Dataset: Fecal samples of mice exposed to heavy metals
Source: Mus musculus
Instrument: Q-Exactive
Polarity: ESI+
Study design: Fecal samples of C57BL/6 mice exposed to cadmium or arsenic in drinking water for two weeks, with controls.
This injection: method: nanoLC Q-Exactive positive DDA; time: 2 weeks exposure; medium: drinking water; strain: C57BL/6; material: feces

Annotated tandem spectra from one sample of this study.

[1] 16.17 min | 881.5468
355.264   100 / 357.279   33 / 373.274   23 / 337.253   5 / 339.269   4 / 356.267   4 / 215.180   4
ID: Not annotated.

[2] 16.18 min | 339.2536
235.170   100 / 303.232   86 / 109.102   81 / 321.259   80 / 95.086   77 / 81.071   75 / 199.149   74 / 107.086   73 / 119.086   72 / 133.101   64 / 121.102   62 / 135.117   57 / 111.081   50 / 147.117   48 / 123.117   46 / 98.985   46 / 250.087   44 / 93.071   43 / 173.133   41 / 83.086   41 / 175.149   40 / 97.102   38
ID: Ion C20H35O4+, likely [M+H]+ of C20H34O4; structure open. (p = 0.86)

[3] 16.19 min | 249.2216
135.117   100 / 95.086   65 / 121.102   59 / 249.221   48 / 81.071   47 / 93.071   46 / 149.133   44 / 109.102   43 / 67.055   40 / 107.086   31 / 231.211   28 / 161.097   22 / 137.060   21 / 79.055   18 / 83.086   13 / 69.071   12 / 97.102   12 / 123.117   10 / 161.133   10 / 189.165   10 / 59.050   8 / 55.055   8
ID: Fragment formulas: 149.133 C11H17+, 135.117 C10H15+, 121.102 C9H13+, 95.086 C7H11+, 93.071 C7H9+, 81.071 C6H9+. Ion formula C17H29O+; adduct and structure open. (p = 1.00)

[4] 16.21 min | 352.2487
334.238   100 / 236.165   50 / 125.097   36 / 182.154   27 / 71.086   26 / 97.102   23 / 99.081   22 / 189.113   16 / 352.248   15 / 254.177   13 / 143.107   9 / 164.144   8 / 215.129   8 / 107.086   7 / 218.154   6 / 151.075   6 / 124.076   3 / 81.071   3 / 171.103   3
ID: Ion formula C20H34NO4+; adduct and structure open. (p = 0.99)

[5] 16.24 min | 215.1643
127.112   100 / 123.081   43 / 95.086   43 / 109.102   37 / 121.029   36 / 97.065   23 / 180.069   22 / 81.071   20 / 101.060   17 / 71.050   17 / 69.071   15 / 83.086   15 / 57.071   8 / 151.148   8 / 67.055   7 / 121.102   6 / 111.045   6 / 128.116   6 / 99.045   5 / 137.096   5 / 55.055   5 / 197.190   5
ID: Fragment formulas: 127.112 C8H15O+, 95.086 C7H11+. Ion formula C12H23O3+; adduct and structure open. (p = 0.99)

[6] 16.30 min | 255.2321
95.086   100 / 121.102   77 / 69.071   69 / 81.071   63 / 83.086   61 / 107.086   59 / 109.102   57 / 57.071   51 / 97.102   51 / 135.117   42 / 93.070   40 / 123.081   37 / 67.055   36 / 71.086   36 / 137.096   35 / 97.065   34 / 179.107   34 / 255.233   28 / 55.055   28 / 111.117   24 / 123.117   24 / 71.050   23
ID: Peaks explained: 121.102 C9H13+, 107.086 C8H11+, 95.086 C7H11+, 83.086 C6H11+, 81.071 C6H9+, 69.071 C5H9+. Ion formula C16H31O2+; adduct and structure open. (p = 1.00)

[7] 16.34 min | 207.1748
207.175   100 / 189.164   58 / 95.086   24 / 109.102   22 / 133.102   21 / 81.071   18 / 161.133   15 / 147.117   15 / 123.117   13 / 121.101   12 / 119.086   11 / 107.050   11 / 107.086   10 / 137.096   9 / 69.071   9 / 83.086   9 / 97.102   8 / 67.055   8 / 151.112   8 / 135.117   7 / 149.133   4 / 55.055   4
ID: Fragments: 189.164 C14H21+, 109.102 C8H13+, 95.086 C7H11+. Ion formula C14H23O+; adduct and structure open. (p = 1.00)

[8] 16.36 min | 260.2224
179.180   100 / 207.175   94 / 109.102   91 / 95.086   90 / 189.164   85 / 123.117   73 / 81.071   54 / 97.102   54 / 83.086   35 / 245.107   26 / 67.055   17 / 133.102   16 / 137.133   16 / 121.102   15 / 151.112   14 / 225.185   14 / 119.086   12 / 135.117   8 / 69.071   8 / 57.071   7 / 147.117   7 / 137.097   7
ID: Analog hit: Nephrosteranic acid | CCCCCCCCCCCC1OC(=O)C(C)C1C(=O)O | [M+NH4]+ | delta -56.0262 | -C3H4O. That gives C14H26O3 ([M+NH4]+). Treat the relationship as a lead only.
